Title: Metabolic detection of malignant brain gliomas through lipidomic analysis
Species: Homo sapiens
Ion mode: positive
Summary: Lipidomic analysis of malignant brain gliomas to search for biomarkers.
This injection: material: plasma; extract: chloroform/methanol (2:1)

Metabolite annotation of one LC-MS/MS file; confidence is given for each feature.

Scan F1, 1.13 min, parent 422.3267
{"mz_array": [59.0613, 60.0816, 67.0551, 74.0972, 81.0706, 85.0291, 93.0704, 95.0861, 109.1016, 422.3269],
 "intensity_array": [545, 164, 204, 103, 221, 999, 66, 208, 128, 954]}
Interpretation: The ion is C25H44NO4+. Class: Fatty Acyls. (p = 1.00).
Fragment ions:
  422.3269 = C25H44NO4+ precursor
  109.1016 = C8H13+
  95.0861 = C7H11+
  93.0704 = C7H9+
  85.0291 = C4H5O2+
  81.0706 = C6H9+
  74.0972 = C4H12N+
  67.0551 = C5H7+
  60.0816 = C3H10N+

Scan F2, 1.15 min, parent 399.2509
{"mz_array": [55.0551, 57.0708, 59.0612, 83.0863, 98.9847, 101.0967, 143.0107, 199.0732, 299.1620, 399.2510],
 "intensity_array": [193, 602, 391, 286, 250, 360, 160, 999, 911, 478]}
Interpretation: C18H39O7P, seen as [M+H]+; assigned to Tri(butoxyethyl)phosphate, CCCCOCCOP(=O)(OCCOCCCC)OCCOCCCC. Class: Organic phosphoric acids and derivatives. (p = 0.92).
Fragment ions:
  399.2510 = C18H40O7P+ precursor
  299.1620 = C12H28O6P+ (piece *OP(=O)(OCCOCCCC)OCCOCCCC)
  199.0732 = C6H16O5P+
  143.0107 = C2H8O5P+
  101.0967 = C6H13O+ (piece *CCOCCCC)
  98.9847 = H4O4P+
  83.0863 = C6H11+
  57.0708 = C4H9+ (piece *CCCC)
  55.0551 = C4H7+
Candidates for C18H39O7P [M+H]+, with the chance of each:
  Tri(butoxyethyl)phosphate, CCCCOCCOP(=O)(OCCOCCCC)OCCOCCCC (0.92)
  something else (0.08)

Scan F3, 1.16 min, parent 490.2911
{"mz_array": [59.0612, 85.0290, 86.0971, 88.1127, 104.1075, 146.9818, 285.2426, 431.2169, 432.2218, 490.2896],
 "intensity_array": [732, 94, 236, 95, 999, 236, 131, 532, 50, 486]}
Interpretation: Lipid LPC 14:0 (C22H46NO7P, [M+Na]+); chains and positions are not fixed. (p = 0.93).
Fragment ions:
  490.2896 = C22H46NNaO7P+ precursor
  431.2169 = C19H37NaO7P+ loss of C3H9N
  285.2426 = C17H33O3+
  146.9818 = C2H5NaO4P+
  104.1075 = C5H14NO+
  88.1127 = C5H14N+
  86.0971 = C5H12N+
  85.0290 = C4H5O2+

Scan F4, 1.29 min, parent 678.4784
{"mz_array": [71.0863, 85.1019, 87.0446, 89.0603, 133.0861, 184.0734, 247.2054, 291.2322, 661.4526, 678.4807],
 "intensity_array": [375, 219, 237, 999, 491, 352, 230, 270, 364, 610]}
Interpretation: The ion is best explained as C35H68NO11+.
Fragment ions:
  678.4807 = C35H68NO11+ precursor
  661.4526 = C35H65O11+ loss of NH3
  291.2322 = C19H31O2+
  247.2054 = C17H27O+
  133.0861 = C6H13O3+
  89.0603 = C4H9O2+
  87.0446 = C4H7O2+
  85.1019 = C6H13+
  71.0863 = C5H11+

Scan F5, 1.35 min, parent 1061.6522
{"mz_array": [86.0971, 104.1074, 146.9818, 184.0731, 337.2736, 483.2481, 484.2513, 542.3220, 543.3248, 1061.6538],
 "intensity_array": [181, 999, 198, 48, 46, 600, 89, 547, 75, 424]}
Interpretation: The ion is C52H100N2NaO14P2+. Class: Glycerophospholipids. (p = 0.91).
Fragment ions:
  1061.6538 = C52H100N2NaO14P2+ precursor
  146.9818 = C2H5NaO4P+
  104.1074 = C5H14NO+
  86.0971 = C5H12N+

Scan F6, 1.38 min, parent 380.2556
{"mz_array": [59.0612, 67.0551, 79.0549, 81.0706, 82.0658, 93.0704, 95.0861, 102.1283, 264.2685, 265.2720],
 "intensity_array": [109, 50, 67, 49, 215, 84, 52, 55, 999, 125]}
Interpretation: [M+H]+ of SPBP 18:1;O2, C18H38NO5P; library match, given at the level the spectrum supports. Only the carbons, unsaturation and extra oxygens of the chain are known.
Fragment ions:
  95.0861 = C7H11+
  93.0704 = C7H9+
  82.0658 = C5H8N+
  81.0706 = C6H9+
  79.0549 = C6H7+
  67.0551 = C5H7+

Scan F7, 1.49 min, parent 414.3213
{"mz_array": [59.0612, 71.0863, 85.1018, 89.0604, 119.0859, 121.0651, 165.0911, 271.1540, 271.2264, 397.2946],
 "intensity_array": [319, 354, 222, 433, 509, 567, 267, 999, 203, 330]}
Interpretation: The ion is C23H44NO5+. (p = 1.00).
Fragment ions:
  397.2946 = C23H41O5+ loss of NH3
  271.2264 = C16H31O3+
  271.1540 = C14H23O5+
  165.0911 = C10H13O2+
  121.0651 = C8H9O+
  119.0859 = C9H11+
  85.1018 = C6H13+
  71.0863 = C5H11+

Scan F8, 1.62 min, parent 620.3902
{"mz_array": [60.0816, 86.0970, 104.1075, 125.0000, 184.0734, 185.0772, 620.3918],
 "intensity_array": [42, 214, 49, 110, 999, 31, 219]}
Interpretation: The ion is C31H59NO9P+. Class: Glycerophospholipids. (p = 0.99).
Fragment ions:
  620.3918 = C31H59NO9P+ precursor
  125.0000 = C2H6O4P+
  104.1075 = C5H14NO+
  86.0970 = C5H12N+
  60.0816 = C3H10N+

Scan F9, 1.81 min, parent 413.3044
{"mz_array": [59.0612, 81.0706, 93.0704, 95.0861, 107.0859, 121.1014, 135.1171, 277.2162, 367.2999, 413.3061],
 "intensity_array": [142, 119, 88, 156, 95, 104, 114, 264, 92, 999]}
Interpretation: C27H41O3+; most likely C27H40O3 as [M+H]+. No structure assigned. Class: Steroids and steroid derivatives. (p = 0.93).
Fragment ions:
  413.3061 = C27H41O3+ precursor
  367.2999 = C26H39O+ loss of CH2O2
  277.2162 = C18H29O2+
  135.1171 = C10H15+
  121.1014 = C9H13+
  107.0859 = C8H11+
  95.0861 = C7H11+
  93.0704 = C7H9+
  81.0706 = C6H9+
Candidates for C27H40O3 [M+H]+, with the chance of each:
  CC(CCCC(C)C1CCC2C3C=CC4=CC(=O)CCC4(C)C3CCC12C)C(=O)O (in silico) (0.15)
  COC(=O)CCCCC(C)C1CCC2C3C=CC4=CC(=O)CCC4(C)C3CCC12C (0.04)
  something else (0.81)

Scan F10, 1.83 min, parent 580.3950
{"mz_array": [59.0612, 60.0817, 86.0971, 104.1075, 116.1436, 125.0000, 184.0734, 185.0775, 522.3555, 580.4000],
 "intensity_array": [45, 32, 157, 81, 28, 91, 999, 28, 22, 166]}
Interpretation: The ion is C29H59NO8P+. Class: Glycerophospholipids. (p = 1.00).
Fragment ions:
  580.4000 = C29H59NO8P+ precursor
  125.0000 = C2H6O4P+
  104.1075 = C5H14NO+
  86.0971 = C5H12N+

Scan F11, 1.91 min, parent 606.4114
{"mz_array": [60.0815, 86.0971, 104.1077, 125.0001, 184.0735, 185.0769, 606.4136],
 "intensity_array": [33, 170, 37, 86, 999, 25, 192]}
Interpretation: C31H61NO8P+; most likely C31H60NO8P as [M+H]+. No structure assigned. Class: Glycerophospholipids. (p = 0.97).
Fragment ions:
  606.4136 = C31H61NO8P+ precursor
  125.0001 = C2H6O4P+
  86.0971 = C5H12N+

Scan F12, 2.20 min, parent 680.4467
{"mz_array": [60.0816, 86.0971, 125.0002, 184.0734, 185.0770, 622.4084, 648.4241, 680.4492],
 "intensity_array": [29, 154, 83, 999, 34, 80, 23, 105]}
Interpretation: The ion is C34H67NO10P+. Class: Glycerophospholipids. (p = 0.99).
Fragment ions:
  680.4492 = C34H67NO10P+ precursor
  622.4084 = C31H61NO9P+ loss of C3H6O
  125.0002 = C2H6O4P+
  86.0971 = C5H12N+

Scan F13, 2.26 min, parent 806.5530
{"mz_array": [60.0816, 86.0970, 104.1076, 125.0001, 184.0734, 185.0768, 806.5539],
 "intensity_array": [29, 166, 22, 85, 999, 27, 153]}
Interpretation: The ion is C42H81NO11P+. Class: Glycerophospholipids. (p = 0.96).
Fragment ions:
  806.5539 = C42H81NO11P+ precursor
  125.0001 = C2H6O4P+
  86.0970 = C5H12N+

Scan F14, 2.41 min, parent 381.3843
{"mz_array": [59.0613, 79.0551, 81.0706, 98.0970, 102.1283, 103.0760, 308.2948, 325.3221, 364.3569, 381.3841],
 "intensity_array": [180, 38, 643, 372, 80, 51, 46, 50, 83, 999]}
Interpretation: C24H49N2O+; most likely C24H48N2O as [M+H]+. No structure assigned. (p = 0.85).
Fragment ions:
  381.3841 = C24H49N2O+ precursor
  364.3569 = C24H46NO+ loss of NH3
  325.3221 = C20H41N2O+ loss of C4H8
  308.2948 = C20H38NO+ loss of C4H11N
  102.1283 = C6H16N+
  98.0970 = C6H12N+
  81.0706 = C6H9+
  79.0551 = C6H7+
  59.0613 = C2H7N2+

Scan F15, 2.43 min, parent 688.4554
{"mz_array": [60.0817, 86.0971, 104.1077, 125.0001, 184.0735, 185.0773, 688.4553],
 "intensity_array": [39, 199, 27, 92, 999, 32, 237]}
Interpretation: The ion is C34H68NNaO9P+. Class: Glycerophospholipids. This ion alone may not settle the call. (p = 0.90).
Fragment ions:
  688.4553 = C34H68NNaO9P+ precursor
  86.0971 = C5H12N+

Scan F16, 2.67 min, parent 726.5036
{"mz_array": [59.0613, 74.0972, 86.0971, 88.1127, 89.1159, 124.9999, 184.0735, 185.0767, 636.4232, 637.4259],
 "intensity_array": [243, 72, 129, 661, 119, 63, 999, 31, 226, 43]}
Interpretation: PC 32:4, C40H72NO8P, [M+H]+; phosphatidylcholine by its class-specific fragments.
Fragment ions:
  124.9999 = C2H6O4P+
  88.1127 = C5H14N+
  86.0971 = C5H12N+
  74.0972 = C4H12N+

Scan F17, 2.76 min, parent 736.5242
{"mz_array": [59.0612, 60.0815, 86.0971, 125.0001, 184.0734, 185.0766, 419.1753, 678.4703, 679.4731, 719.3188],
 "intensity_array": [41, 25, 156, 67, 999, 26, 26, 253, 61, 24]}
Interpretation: Level 3: PC O-34:6 | C42H74NO7P | [M+H]+.
Fragment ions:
  125.0001 = C2H6O4P+
  86.0971 = C5H12N+

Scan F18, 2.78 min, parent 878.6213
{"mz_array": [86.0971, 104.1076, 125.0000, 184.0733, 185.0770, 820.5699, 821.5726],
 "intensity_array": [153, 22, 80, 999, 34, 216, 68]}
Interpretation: Lipid PC 42:6;O (C50H88NO9P, [M+H]+); chains and positions are not fixed. (p = 0.97).
Fragment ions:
  820.5699 = C47H81O9P+•
  125.0000 = C2H6O4P+
  86.0971 = C5H12N+

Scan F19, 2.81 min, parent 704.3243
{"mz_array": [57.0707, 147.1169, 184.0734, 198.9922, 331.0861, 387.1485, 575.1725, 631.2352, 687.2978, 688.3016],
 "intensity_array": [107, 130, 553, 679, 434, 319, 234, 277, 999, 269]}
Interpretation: Level 4: C38H43F2N5O6 | [M+H]+.
Fragment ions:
  687.2978 = C38H41F2N4O6+ loss of NH3
  631.2352 = C34H33F2N4O6+ loss of C4H11N
  575.1725 = C30H25F2N4O6+
  147.1169 = C11H15+
  57.0707 = C4H9+

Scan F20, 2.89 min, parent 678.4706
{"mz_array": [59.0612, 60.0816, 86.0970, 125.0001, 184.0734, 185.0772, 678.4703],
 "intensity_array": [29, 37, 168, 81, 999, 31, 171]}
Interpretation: The ion is C35H69NO9P+. Class: Glycerophospholipids. (p = 0.98).
Fragment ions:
  678.4703 = C35H69NO9P+ precursor
  125.0001 = C2H6O4P+
  86.0970 = C5H12N+

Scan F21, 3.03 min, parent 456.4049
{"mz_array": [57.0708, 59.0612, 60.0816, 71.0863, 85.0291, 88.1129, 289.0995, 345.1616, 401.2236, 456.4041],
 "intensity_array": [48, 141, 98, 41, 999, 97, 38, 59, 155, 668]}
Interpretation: Level 3: CAR 20:0 | C27H53NO4 | [M+H]+.
Fragment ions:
  456.4041 = C27H54NO4+ precursor
  88.1129 = C5H14N+
  85.0291 = C4H5O2+
  71.0863 = C5H11+
  60.0816 = C3H10N+
  57.0708 = C4H9+

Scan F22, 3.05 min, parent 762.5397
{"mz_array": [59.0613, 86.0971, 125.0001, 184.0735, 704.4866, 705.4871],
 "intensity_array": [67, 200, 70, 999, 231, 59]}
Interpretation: Lipid: PC O-36:7 (C44H76NO7P, [M+H]+).
Fragment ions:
  125.0001 = C2H6O4P+
  86.0971 = C5H12N+

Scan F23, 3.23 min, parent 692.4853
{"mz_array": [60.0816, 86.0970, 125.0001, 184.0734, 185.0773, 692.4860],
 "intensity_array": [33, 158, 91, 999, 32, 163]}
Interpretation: The ion is C36H71NO9P+. Class: Glycerophospholipids. (p = 0.97).
Fragment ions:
  692.4860 = C36H71NO9P+ precursor
  125.0001 = C2H6O4P+
  86.0970 = C5H12N+

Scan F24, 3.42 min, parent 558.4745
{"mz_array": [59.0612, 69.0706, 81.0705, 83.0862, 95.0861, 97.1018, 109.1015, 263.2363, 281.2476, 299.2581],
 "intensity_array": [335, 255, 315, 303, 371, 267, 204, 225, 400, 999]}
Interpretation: C32H64NO6+; most likely C32H60O6 as [M+NH4]+. No structure assigned. Class: Fatty Acyls. (p = 0.91).
Fragment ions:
  299.2581 = C18H35O3+
  281.2476 = C18H33O2+
  109.1015 = C8H13+
  97.1018 = C7H13+
  95.0861 = C7H11+
  83.0862 = C6H11+
  81.0705 = C6H9+
  69.0706 = C5H9+

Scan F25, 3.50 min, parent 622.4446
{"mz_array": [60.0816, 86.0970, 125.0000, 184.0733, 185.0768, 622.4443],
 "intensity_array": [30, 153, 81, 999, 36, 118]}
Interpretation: Level 3: PC 24:0 | C32H64NO8P | [M+H]+.
Fragment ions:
  622.4443 = C32H65NO8P+ precursor
  125.0000 = C2H6O4P+
  86.0970 = C5H12N+

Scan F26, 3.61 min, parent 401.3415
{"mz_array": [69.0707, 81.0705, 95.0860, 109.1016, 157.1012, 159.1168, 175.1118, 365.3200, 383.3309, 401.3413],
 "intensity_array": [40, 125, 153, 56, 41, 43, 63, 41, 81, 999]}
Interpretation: Putatively 7-Oxocholesterol (C27H44O2, [M+H]+): CC(C)CCCC(C)C1CCC2C3C(=O)C=C4CC(O)CCC4(C)C3CCC12C.
Fragment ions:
  401.3413 = C27H45O2+ precursor
  383.3309 = C27H43O+ loss of H2O
  365.3200 = C27H41+ loss of 2 H2O
  175.1118 = C12H15O+
  159.1168 = C12H15+
  157.1012 = C12H13+
  109.1016 = C8H13+
  95.0860 = C7H11+
  81.0705 = C6H9+
  69.0707 = C5H9+

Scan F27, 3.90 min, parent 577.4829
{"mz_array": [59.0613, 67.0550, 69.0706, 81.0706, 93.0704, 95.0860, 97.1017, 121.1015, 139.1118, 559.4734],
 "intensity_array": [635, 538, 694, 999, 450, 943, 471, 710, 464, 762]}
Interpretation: The ion is C36H65O5+. Class: Fatty Acyls. (p = 0.94).
Fragment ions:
  559.4734 = C36H63O4+ loss of H2O
  139.1118 = C9H15O+
  121.1015 = C9H13+
  97.1017 = C7H13+
  95.0860 = C7H11+
  93.0704 = C7H9+
  81.0706 = C6H9+
  69.0706 = C5H9+
  67.0550 = C5H7+

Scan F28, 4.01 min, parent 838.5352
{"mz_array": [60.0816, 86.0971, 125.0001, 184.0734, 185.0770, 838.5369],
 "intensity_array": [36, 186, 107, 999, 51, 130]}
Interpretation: Precursor ion composition C49H77NO8P+; no structure assigned.
Fragment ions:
  838.5369 = C49H77NO8P+ precursor
  125.0001 = C2H6O4P+
  86.0971 = C5H12N+

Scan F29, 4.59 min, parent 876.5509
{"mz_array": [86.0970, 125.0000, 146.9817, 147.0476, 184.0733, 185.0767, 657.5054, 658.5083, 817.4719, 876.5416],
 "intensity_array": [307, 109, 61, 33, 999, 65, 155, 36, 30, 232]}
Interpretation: The ion is C50H80NNaO8P+. Class: Glycerophospholipids. This ion alone may not settle the call. (p = 0.97).
Fragment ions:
  146.9817 = C2H5NaO4P+
  86.0970 = C5H12N+

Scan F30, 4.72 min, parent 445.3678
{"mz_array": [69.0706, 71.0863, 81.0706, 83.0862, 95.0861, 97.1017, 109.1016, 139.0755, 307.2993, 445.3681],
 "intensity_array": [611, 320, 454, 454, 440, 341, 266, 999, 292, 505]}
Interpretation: The ion is C29H49O3+. (p = 0.98).
Fragment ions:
  445.3681 = C29H49O3+ precursor
  307.2993 = C21H39O+
  139.0755 = C8H11O2+
  109.1016 = C8H13+
  97.1017 = C7H13+
  95.0861 = C7H11+
  83.0862 = C6H11+
  81.0706 = C6H9+
  71.0863 = C5H11+
  69.0706 = C5H9+

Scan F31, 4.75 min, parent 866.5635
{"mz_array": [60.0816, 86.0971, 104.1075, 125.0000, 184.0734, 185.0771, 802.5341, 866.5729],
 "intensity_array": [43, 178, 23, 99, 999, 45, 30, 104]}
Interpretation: Level 4: C51H81NO8P+.
Fragment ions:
  866.5729 = C51H81NO8P+ precursor
  125.0000 = C2H6O4P+
  86.0971 = C5H12N+
  60.0816 = C3H10N+

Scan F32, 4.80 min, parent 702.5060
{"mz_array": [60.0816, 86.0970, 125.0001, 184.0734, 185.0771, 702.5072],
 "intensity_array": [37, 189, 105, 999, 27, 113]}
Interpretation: Level 3: PC 30:2 | C38H72NO8P | [M+H]+.
Fragment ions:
  702.5072 = C38H73NO8P+ precursor
  125.0001 = C2H6O4P+
  86.0970 = C5H12N+

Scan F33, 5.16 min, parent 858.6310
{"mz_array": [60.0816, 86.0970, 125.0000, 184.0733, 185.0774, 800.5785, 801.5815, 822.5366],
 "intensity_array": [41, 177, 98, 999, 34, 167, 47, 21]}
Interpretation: The ion is best explained as C51H89NO7P+.
Fragment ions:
  800.5785 = C48H81O7P+•
  125.0000 = C2H6O4P+
  86.0970 = C5H12N+
  60.0816 = C3H10N+

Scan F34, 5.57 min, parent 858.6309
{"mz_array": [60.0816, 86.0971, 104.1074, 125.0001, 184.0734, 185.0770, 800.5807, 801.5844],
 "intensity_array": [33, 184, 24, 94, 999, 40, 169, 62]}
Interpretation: Precursor ion composition C51H89NO7P+; no structure assigned.
Fragment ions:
  125.0001 = C2H6O4P+
  86.0971 = C5H12N+

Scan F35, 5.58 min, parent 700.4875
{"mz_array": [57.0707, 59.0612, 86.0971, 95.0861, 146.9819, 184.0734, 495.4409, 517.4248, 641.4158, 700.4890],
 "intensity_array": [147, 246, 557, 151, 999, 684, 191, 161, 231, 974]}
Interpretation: Lipid PC 28:0 (C36H72NO8P, [M+Na]+); chains and positions are not fixed. (p = 0.91).
Fragment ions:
  700.4890 = C36H72NNaO8P+ precursor
  641.4158 = C33H63NaO8P+ loss of C3H9N
  146.9819 = C2H5NaO4P+
  95.0861 = C7H11+
  86.0971 = C5H12N+
  57.0707 = C4H9+

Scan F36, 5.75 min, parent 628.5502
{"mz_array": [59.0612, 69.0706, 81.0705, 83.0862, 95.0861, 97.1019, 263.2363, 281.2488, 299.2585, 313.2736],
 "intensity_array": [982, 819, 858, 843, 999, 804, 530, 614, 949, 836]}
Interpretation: The ion is C37H74NO6+. (p = 0.92).
Fragment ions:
  313.2736 = C19H37O3+
  299.2585 = C18H35O3+
  281.2488 = C18H33O2+
  97.1019 = C7H13+
  95.0861 = C7H11+
  83.0862 = C6H11+
  81.0705 = C6H9+
  69.0706 = C5H9+

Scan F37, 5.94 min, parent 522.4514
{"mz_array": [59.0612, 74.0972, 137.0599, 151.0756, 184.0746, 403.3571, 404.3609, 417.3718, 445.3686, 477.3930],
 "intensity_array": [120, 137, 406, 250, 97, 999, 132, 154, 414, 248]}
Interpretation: C32H60NO4+; most likely C32H56O4 as [M+NH4]+. No structure assigned. (p = 0.91).
Fragment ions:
  477.3930 = C30H53O4+ loss of C2H7N
  445.3686 = C29H49O3+ loss of C3H11NO
  403.3571 = C27H47O2+
  151.0756 = C9H11O2+
  137.0599 = C8H9O2+

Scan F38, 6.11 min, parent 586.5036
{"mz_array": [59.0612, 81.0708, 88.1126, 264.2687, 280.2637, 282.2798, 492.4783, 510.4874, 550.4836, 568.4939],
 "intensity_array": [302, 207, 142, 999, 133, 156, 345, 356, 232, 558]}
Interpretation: C34H68NO6+; most likely C34H67NO6 as [M+H]+. No structure assigned. (p = 0.91).
Fragment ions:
  568.4939 = C34H66NO5+ loss of H2O
  550.4836 = C34H64NO4+ loss of 2 H2O
  510.4874 = C32H64NO3+ loss of C2H4O3
  492.4783 = C32H62NO2+ loss of C2H6O4
  282.2798 = C18H36NO+
  280.2637 = C18H34NO+
  264.2687 = C18H34N+
  88.1126 = C5H14N+
  81.0708 = C6H9+
